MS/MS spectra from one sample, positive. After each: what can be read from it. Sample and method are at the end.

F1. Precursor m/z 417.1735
163.0388:3[C9H7O3+] 169.1200:3[C8H18NaO2+] 227.0523:5[C8H12NaO6+] 271.0429:4[C9H12NaO8+] 331.1727:12[C14H28NaO7+] 355.1733:2[C16H28NaO7+] 373.1838:42[C16H30NaO8+] 417.1734:100[precursor]
Result: Ion C17H30NaO10+, likely [M+Na]+ of C17H30O10; structure open. Likely class: Fatty Acyls. It comes off at 2.5 min.

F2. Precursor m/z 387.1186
136.0758:42[C8H10NO+] 253.0973:29[C15H13N2O2+] 271.1077:32[C15H15N2O3+] 281.0914:50[C16H13N2O3+] 299.1022:51[C16H15N2O4+] 309.0864:100[C17H13N2O4+] 327.0971:89[C17H15N2O5+] 341.1139:46[C18H17N2O5+] 355.0930:24[C18H15N2O6+] 369.1091:31[C19H17N2O6+]
Result: C19H19N2O7+ fits the precursor and fragments; [M+H]+ of C19H18N2O7. Structure not assigned. It comes off at 2.5 min.

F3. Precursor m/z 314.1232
107.0492:100[C7H7O+] 133.0648:97[C9H9O+] 147.0805:9[C10H11O+] 175.0755:41[C11H11O2+] 193.0860:24[C11H13O3+]
Result: Composition C14H20NO7+; not identified further. It comes off at 2.6 min.

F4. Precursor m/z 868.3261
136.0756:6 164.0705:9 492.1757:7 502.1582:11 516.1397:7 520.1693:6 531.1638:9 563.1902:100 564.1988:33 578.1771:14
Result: Unknown. It comes off at 2.8 min.

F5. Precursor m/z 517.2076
109.0649:12[C7H9O+] 135.0439:3 145.0285:5[C9H5O2+] 163.0392:100[C9H7O3+] 181.0498:3 193.1224:45[C12H17O2+] 307.0811:6[C15H15O7+]
Result: Composition C27H33O10+; not identified further. It comes off at 2.6 min.

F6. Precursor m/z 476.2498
85.0286:5[C4H5O2+] 95.0856:3 105.0701:3 119.0856:15[C9H11+] 127.0390:5[C6H7O3+] 133.1013:15[C10H13+] 175.1483:100[C13H19+] 193.1587:5[C13H21O+]
Result: Ion C22H38NO10+, likely [M+NH4]+ of C22H34O10; structure open. It comes off at 2.8 min.
Possible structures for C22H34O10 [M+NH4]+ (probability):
- 0.26 CC1=CC(=O)CC(C)(C)C1CCC(C)OC1OC(COC(=O)CC(=O)O)C(O)C(O)C1O
- 0.74 not listed

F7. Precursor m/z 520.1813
121.0285:59[C7H5O2+] 145.0286:23[C9H5O2+] 163.0394:11[C9H7O3+] 165.0548:14[C9H9O3+] 177.0548:100[C10H9O3+] 182.0813:39[C9H12NO3+] 321.0975:7[C16H17O7+] 339.1070:4[C16H19O8+]
Result: Ion C25H30NO11+, likely [M+H]+ of C25H29NO11; structure open. It comes off at 2.6 min.

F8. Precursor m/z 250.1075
84.0809:19[C5H10N+] 121.0285:100[C7H5O2+] 130.0863:60[C6H12NO2+] 250.1075:3[precursor]
Result: Ion C13H16NO4+, likely [M+H]+ of C13H15NO4; structure open. It comes off at 2.6 min.
Possible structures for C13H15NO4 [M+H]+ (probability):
- 0.12 1-(4-hydroxybenzoyl)piperidine-2-carboxylic acid, O=C(O)C1CCCCN1C(=O)c1ccc(O)cc1
- 0.05 1-(4-hydroxybenzoyl)-2-methylpyrrolidine-2-carboxylic acid, CC1(C(=O)O)CCCN1C(=O)c1ccc(O)cc1
- 0.83 not listed

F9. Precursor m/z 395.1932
81.0338:9[C5H5O+] 85.0286:50[C4H5O2+] 87.0078:19[C3H3O3+] 97.0285:20[C5H5O2+] 105.0183:39[C3H5O4+] 109.0285:22[C6H5O2+] 111.1169:59[C8H15+] 127.0391:47[C6H7O3+] 129.1274:100[C8H17O+] 145.0497:12[C6H9O4+]
Result: Ion C17H31O10+, likely [M+H]+ of C17H30O10; structure open. It comes off at 2.4 min.

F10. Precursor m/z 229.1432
81.0700:7[C6H9+] 95.0857:6[C7H11+] 103.0388:4 109.1013:100[C8H13+] 119.0856:10[C9H11+] 137.0961:7[C9H13O+] 155.1068:9[C9H15O2+] 173.1175:30[C9H17O3+] 229.1436:46[precursor]
Result: Ion C12H21O4+, likely [M+H]+ of C12H20O4; structure open. It comes off at 2.7 min.

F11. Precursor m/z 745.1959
151.0391:100[C8H7O3+] 169.0495:11[C8H9O4+] 283.0600:39[C16H11O5+] 313.0699:85[C17H13O6+] 337.0708:30[C19H13O6+] 367.0813:18[C20H15O7+] 379.0811:13[C21H15O7+] 397.0919:10[C21H17O8+] 415.1028:18[C21H19O9+] 433.1137:15[C21H21O10+]
Result: Ion C35H37O18+, likely [M+H]+ of C35H36O18; structure open. Likely class: Flavonoids. It comes off at 2.5 min.
Possible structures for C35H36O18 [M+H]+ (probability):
- 0.10 COc1cc(C(=O)OCC2OC(OC3C(c4c(O)cc5oc(-c6ccc(O)cc6)cc(=O)c5c4O)OC(CO)C(O)C3O)C(O)C(O)C2O)ccc1O (in silico)
- 0.90 not listed

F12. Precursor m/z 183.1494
85.0649:10[C5H9O+] 90.9480:4 100.0757:21[C5H10NO+] 113.9638:13 131.9743:6 141.9586:4 156.1384:100[C9H18NO+] 159.9693:5 183.1489:13[precursor]
Result: Ion C10H19N2O+, likely [M+H]+ of C10H18N2O; structure open. It comes off at 2.9 min.

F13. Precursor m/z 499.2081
84.0809:24[C5H10N+] 121.0285:100[C7H5O2+] 130.0863:82[C6H12NO2+] 250.1075:53[C13H16NO4+]
Result: Composition C26H31N2O8+; not identified further. It comes off at 2.6 min.

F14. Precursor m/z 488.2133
85.0286:9[C4H5O2+] 87.0442:7[C4H7O2+] 97.0285:8[C5H5O2+] 105.0183:5[C3H5O4+] 109.0285:6[C6H5O2+] 109.0649:6[C7H9O+] 121.0649:8[C8H9O+] 127.0390:12[C6H7O3+] 137.0961:36[C9H13O+] 223.1331:100[C13H19O3+]
Result: Ion C22H34NO11+, likely [M+NH4]+ of C22H30O11; structure open. It comes off at 2.6 min.

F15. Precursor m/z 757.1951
119.0493:7[C8H7O+] 147.0441:100[C9H7O2+] 299.0548:25[C16H11O6+] 329.0657:43[C17H13O7+] 353.0659:20[C19H13O7+] 383.0770:10[C20H15O8+] 395.0767:7[C21H15O8+] 413.0866:7[C21H17O9+] 431.0973:11[C21H19O10+] 449.1082:10[C21H21O11+]
Result: Isoorientin 2''-[p-coumaroyl-(->6)-glucoside], O=C(C=Cc1ccc(O)cc1)OCC1OC(OC2C(c3c(O)cc4oc(-c5ccc(O)c(O)c5)cc(=O)c4c3O)OC(CO)C(O)C2O)C(O)C(O)C1O or a close isomer (C36H36O18, [M+H]+). Likely class: Flavonoids. It comes off at 2.5 min.
Possible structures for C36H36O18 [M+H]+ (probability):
- 0.10 Isoorientin 2''-[p-coumaroyl-(->6)-glucoside], O=C(C=Cc1ccc(O)cc1)OCC1OC(OC2C(c3c(O)cc4oc(-c5ccc(O)c(O)c5)cc(=O)c4c3O)OC(CO)C(O)C2O)C(O)C(O)C1O
- 0.07 O=C(C=Cc1ccc(O)cc1)OCC1OC(Oc2cc3oc(-c4ccc(O)c(O)c4)cc(=O)c3c(O)c2C2OC(CO)C(O)C(O)C2O)C(O)C(O)C1O (in silico)
- 0.83 not listed

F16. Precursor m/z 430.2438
81.0701:8[C6H9+] 84.0809:5[C5H10N+] 99.0441:6[C5H7O2+] 102.0913:8[C5H12NO+] 115.0391:11[C5H7O3+] 123.1168:21[C9H15+] 159.0654:26[C7H11O4+] 216.1233:100[C10H18NO4+] 242.1387:3 430.2435:33[precursor]
Result: Composition C21H36NO8+; not identified further. It comes off at 2.6 min.

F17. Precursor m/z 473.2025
123.0441:14[C7H7O2+] 133.1013:10[C10H13+] 137.0598:5[C8H9O2+] 137.0962:6[C9H13O+] 147.1169:6[C11H15+] 161.1327:6[C12H17+] 171.1170:5[C13H15+] 189.1275:13[C13H17O+] 207.1382:100[C13H19O2+] 225.1487:8[C13H21O3+]
Result: Composition C22H33O11+; not identified further. It comes off at 2.6 min.

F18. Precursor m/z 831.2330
147.0448:6[C9H7O2+] 175.0392:35[C10H7O3+] 207.0654:100[C11H11O4+] 313.0717:23[C17H13O6+] 343.0819:37[C18H15O7+] 351.1080:5[C17H19O8+] 367.0814:15[C20H15O7+] 427.1490:48[C34H19+] 445.1135:12[C22H21O10+] 463.1198:6
Result: Ion C39H43O20+, likely [M+H]+ of C39H42O20; structure open. It comes off at 2.6 min.
Possible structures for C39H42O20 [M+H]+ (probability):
- 0.22 7-O-(6-sinapoylglucosyl)isoscoparin, COc1cc(-c2cc(=O)c3c(O)c(C4OC(CO)C(O)C(O)C4O)c(OC4OC(COC(=O)C=Cc5cc(OC)c(O)c(OC)c5)C(O)C(O)C4O)cc3o2)ccc1O
- 0.12 COc1cc(-c2cc(=O)c3c(O)c(C4OC(CO)C(O)C(O)C4OC4OC(COC(=O)C=Cc5cc(OC)c(O)c(OC)c5)C(O)C(O)C4O)c(O)cc3o2)ccc1O (in silico)
- 0.66 not listed

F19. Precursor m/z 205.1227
83.0493:5[C5H7O+] 93.0700:7[C7H9+] 109.0649:5[C7H9O+] 121.0647:11[C8H9O+] 159.0805:7[C11H11O+] 159.1169:13[C12H15+] 163.0754:7[C10H11O2+] 177.1275:37[C12H17O+] 187.1120:8[C13H15O+] 205.1225:100[precursor]
Result: Composition C13H17O2+; not identified further. It comes off at 2.8 min.

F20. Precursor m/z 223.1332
87.0442:27[C4H7O2+] 93.0700:11[C7H9+] 109.0649:28[C7H9O+] 121.0648:47[C8H9O+] 137.0961:100[C9H13O+] 149.0600:8[C9H9O2+] 149.0963:11[C10H13O+] 163.1119:7[C11H15O+] 177.1272:7[C12H17O+] 223.1329:20[precursor]
Result: Composition C13H19O3+; not identified further. It comes off at 2.6 min.

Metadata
Organism or sample type: Cucumis melo (melon)
Instrument: Q Exactive
Treatment: Bacillus subtilis triple mutant alone
Material: leaves
Time: 5 days
Project: bacterized leaves
Keywords: Leaves changes after bacterization
Accession: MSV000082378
